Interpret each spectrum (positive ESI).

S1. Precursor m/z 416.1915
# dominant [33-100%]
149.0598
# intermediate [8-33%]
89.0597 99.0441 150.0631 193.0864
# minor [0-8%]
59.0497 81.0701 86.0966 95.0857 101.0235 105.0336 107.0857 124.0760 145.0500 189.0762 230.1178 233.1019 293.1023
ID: C19H30NO9+; most likely C19H26O9 as [M+NH4]+. No structure assigned. Class: Benzene and substituted derivatives. Observed at 3.8 min.
Peak formulas, by exact mass: m/z 89.0597 C4H9O2+; m/z 99.0441 C5H7O2+; m/z 105.0336 C7H5O+; m/z 149.0598 C9H9O2+; m/z 189.0762 C8H13O5+; m/z 193.0864 C11H13O3+; m/z 233.1019 C10H17O6+
Candidates for C19H26O9 [M+NH4]+, with the chance of each: O=C(CCC(=O)OCCOCCOC(=O)c1ccccc1)OCCOCCO (in silico), p=0.21; something else, p=0.79

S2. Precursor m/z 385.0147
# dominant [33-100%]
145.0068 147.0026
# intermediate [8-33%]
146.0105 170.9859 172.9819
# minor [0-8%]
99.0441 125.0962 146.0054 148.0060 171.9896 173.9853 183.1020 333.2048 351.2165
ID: Unassigned. Observed at 3.8 min.

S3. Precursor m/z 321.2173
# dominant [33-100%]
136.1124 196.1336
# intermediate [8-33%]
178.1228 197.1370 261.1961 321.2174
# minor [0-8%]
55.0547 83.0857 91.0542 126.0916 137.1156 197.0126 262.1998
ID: Tentative composition C18H29N2O3+. Observed at 3.8 min.
Peak formulas, by exact mass: m/z 83.0857 C6H11+; m/z 126.0916 C7H12NO+; m/z 136.1124 C9H14N+; m/z 178.1228 C11H16NO+; m/z 196.1336 C11H18NO2+; m/z 261.1961 C16H25N2O+ (C2H4O2 lost); m/z 321.2174 C18H29N2O3+ precursor

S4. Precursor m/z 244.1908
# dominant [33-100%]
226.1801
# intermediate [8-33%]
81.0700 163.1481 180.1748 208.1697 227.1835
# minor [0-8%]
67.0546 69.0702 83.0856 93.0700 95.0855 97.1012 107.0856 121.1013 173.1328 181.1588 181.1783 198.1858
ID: C13H26NO3+; most likely C13H25NO3 as [M+H]+. No structure assigned. Class: Fatty Acyls. Observed at 3.8 min.
Peak formulas, by exact mass: m/z 67.0546 C5H7+; m/z 81.0700 C6H9+; m/z 83.0856 C6H11+; m/z 93.0700 C7H9+; m/z 95.0855 C7H11+; m/z 97.1012 C7H13+; m/z 107.0856 C8H11+; m/z 121.1013 C9H13+; m/z 163.1481 C12H19+ (CH7NO3 lost); m/z 180.1748 C12H22N+ (CH2O2 + H2O lost); m/z 181.1588 C12H21O+ (CH5NO2 lost); m/z 198.1858 C12H24NO+ (CH2O2 lost); m/z 208.1697 C13H22NO+ (2 H2O lost); m/z 226.1801 C13H24NO2+ (H2O lost)
Candidates for C13H25NO3 [M+H]+, with the chance of each: 13-amino-13-oxotridecanoic acid, NC(=O)CCCCCCCCCCCC(=O)O (in silico), p=0.21; something else, p=0.79

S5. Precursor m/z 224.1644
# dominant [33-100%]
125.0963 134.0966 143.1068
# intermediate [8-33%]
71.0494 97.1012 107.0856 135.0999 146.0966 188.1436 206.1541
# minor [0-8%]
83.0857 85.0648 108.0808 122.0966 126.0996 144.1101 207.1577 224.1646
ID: The ion is C13H22NO2+. Observed at 3.8 min.
Peak formulas, by exact mass: m/z 71.0494 C4H7O+; m/z 83.0857 C6H11+; m/z 85.0648 C5H9O+; m/z 97.1012 C7H13+; m/z 107.0856 C8H11+; m/z 108.0808 C7H10N+; m/z 122.0966 C8H12N+; m/z 125.0963 C8H13O+ (C5H9NO lost); m/z 134.0966 C9H12N+ (C4H10O2 lost); m/z 143.1068 C8H15O2+ (C5H7N lost); m/z 146.0966 C10H12N+ (C3H10O2 lost); m/z 188.1436 C13H18N+ (2 H2O lost); m/z 206.1541 C13H20NO+ (H2O lost); m/z 224.1646 C13H22NO2+ precursor

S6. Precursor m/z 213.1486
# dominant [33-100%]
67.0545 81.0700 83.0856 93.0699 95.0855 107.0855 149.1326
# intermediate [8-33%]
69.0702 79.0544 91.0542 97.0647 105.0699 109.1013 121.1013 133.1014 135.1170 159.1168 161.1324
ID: The ion is C12H21O3+. Observed at 3.8 min.
Peak formulas, by exact mass: m/z 67.0545 C5H7+; m/z 69.0702 C5H9+; m/z 79.0544 C6H7+; m/z 81.0700 C6H9+; m/z 83.0856 C6H11+; m/z 91.0542 C7H7+; m/z 93.0699 C7H9+; m/z 95.0855 C7H11+; m/z 97.0647 C6H9O+; m/z 105.0699 C8H9+; m/z 107.0855 C8H11+; m/z 109.1013 C8H13+; m/z 121.1013 C9H13+ (C3H8O3 lost); m/z 133.1014 C10H13+ (C2H8O3 lost); m/z 135.1170 C10H15+ (C2H6O3 lost); m/z 149.1326 C11H17+ (CH2O2 + H2O lost); m/z 159.1168 C12H15+ (3 H2O lost)

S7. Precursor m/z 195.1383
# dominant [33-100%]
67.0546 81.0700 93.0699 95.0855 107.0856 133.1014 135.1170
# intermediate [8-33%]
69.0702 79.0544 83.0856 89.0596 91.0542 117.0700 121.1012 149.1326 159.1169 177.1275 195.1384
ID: The ion is C12H19O2+. Observed at 3.8 min.
Peak formulas, by exact mass: m/z 67.0546 C5H7+; m/z 69.0702 C5H9+; m/z 79.0544 C6H7+; m/z 81.0700 C6H9+; m/z 83.0856 C6H11+; m/z 91.0542 C7H7+; m/z 93.0699 C7H9+; m/z 95.0855 C7H11+; m/z 107.0856 C8H11+ (C4H8O2 lost); m/z 117.0700 C9H9+ (C3H10O2 lost); m/z 121.1012 C9H13+ (C3H6O2 lost); m/z 133.1014 C10H13+ (C2H6O2 lost); m/z 135.1170 C10H15+ (C2H4O2 lost); m/z 149.1326 C11H17+ (CH2O2 lost); m/z 159.1169 C12H15+ (2 H2O lost); m/z 177.1275 C12H17O+ (H2O lost); m/z 195.1384 C12H19O2+ precursor

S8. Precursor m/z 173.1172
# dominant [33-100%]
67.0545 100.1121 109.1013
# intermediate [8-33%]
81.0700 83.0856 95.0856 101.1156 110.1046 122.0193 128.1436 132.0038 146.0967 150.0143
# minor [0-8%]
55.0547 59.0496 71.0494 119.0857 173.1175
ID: C9H17O3+; most likely C9H16O3 as [M+H]+. No structure assigned. Observed at 3.9 min.
Peak formulas, by exact mass: m/z 55.0547 C4H7+; m/z 59.0496 C3H7O+; m/z 67.0545 C5H7+; m/z 71.0494 C4H7O+; m/z 81.0700 C6H9+ (C3H8O3 lost); m/z 83.0856 C6H11+ (C3H6O3 lost); m/z 95.0856 C7H11+ (C2H6O3 lost); m/z 109.1013 C8H13+ (CH2O2 + H2O lost); m/z 119.0857 C9H11+ (3 H2O lost); m/z 173.1175 C9H17O3+ precursor

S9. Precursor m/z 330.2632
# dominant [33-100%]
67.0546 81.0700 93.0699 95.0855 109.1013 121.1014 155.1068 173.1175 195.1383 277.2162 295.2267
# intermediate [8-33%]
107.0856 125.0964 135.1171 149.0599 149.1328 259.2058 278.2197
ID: C18H36NO4+; most likely C18H32O4 as [M+NH4]+. No structure assigned. Observed at 3.9 min.
Peak formulas, by exact mass: m/z 67.0546 C5H7+; m/z 81.0700 C6H9+; m/z 93.0699 C7H9+; m/z 95.0855 C7H11+; m/z 107.0856 C8H11+; m/z 109.1013 C8H13+; m/z 121.1014 C9H13+; m/z 125.0964 C8H13O+; m/z 135.1171 C10H15+; m/z 149.0599 C9H9O2+; m/z 149.1328 C11H17+; m/z 155.1068 C9H15O2+; m/z 173.1175 C9H17O3+; m/z 259.2058 C18H27O+ (H9NO3 lost); m/z 277.2162 C18H29O2+ (2 H2O + NH3 lost); m/z 295.2267 C18H31O3+ (H2O + NH3 lost)

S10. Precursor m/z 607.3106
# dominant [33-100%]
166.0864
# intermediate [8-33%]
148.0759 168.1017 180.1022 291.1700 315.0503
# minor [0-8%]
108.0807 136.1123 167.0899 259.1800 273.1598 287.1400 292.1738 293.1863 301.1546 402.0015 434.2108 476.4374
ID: C33H43N4O7+; most likely C33H42N4O7 as [M+H]+. No structure assigned. Observed at 3.9 min.
Peak formulas, by exact mass: m/z 136.1123 C9H14N+; m/z 148.0759 C9H10NO+; m/z 166.0864 C9H12NO2+; m/z 168.1017 C9H14NO2+; m/z 180.1022 C10H14NO2+; m/z 273.1598 C16H21N2O2+; m/z 291.1700 C16H23N2O3+; m/z 293.1863 C16H25N2O3+; m/z 315.0503 C16H11O7+

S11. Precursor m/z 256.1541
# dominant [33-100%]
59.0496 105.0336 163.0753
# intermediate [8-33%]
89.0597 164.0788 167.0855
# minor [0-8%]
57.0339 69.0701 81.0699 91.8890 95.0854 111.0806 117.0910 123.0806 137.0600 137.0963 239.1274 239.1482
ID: C13H22NO4+; most likely C13H18O4 as [M+NH4]+. No structure assigned. Class: Benzene and substituted derivatives. Observed at 4.0 min.
Peak formulas, by exact mass: m/z 57.0339 C3H5O+; m/z 59.0496 C3H7O+; m/z 69.0701 C5H9+; m/z 81.0699 C6H9+; m/z 89.0597 C4H9O2+; m/z 95.0854 C7H11+; m/z 105.0336 C7H5O+; m/z 111.0806 C7H11O+; m/z 117.0910 C6H13O2+; m/z 123.0806 C8H11O+; m/z 137.0600 C8H9O2+; m/z 137.0963 C9H13O+; m/z 163.0753 C10H11O2+ (C3H11NO2 lost); m/z 167.0855 C13H11+ (H11NO4 lost); m/z 239.1274 C13H19O4+ (NH3 lost)
Candidates for C13H18O4 [M+NH4]+, with the chance of each: 1-(2-hydroxypropoxy)propan-2-yl benzoate, CC(O)COCC(C)OC(=O)c1ccccc1, p=0.14; 1-(1-hydroxypropan-2-yloxy)propan-2-yl benzoate, CC(CO)OCC(C)OC(=O)c1ccccc1, p=0.09; 2-(2-hydroxypropoxy)propyl benzoate, CC(O)COC(C)COC(=O)c1ccccc1, p=0.05; 2-(1-hydroxypropan-2-yloxy)propyl benzoate, CC(CO)OC(C)COC(=O)c1ccccc1, p=0.04; 3-(3-hydroxypropoxy)propyl benzoate, O=C(OCCCOCCCO)c1ccccc1, p=0.03; something else, p=0.65

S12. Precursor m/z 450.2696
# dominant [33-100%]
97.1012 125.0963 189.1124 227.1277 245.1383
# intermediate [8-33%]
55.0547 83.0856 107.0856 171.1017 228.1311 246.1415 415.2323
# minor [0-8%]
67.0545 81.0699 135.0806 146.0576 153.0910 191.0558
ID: Tentative composition C21H40NO9+. Observed at 4.0 min.
Peak formulas, by exact mass: m/z 55.0547 C4H7+; m/z 67.0545 C5H7+; m/z 81.0699 C6H9+; m/z 83.0856 C6H11+; m/z 97.1012 C7H13+; m/z 107.0856 C8H11+; m/z 125.0963 C8H13O+; m/z 135.0806 C9H11O+; m/z 153.0910 C9H13O2+; m/z 171.1017 C9H15O3+; m/z 189.1124 C9H17O4+; m/z 191.0558 C7H11O6+; m/z 227.1277 C12H19O4+; m/z 245.1383 C12H21O5+; m/z 415.2323 C21H35O8+ (H2O + NH3 lost)

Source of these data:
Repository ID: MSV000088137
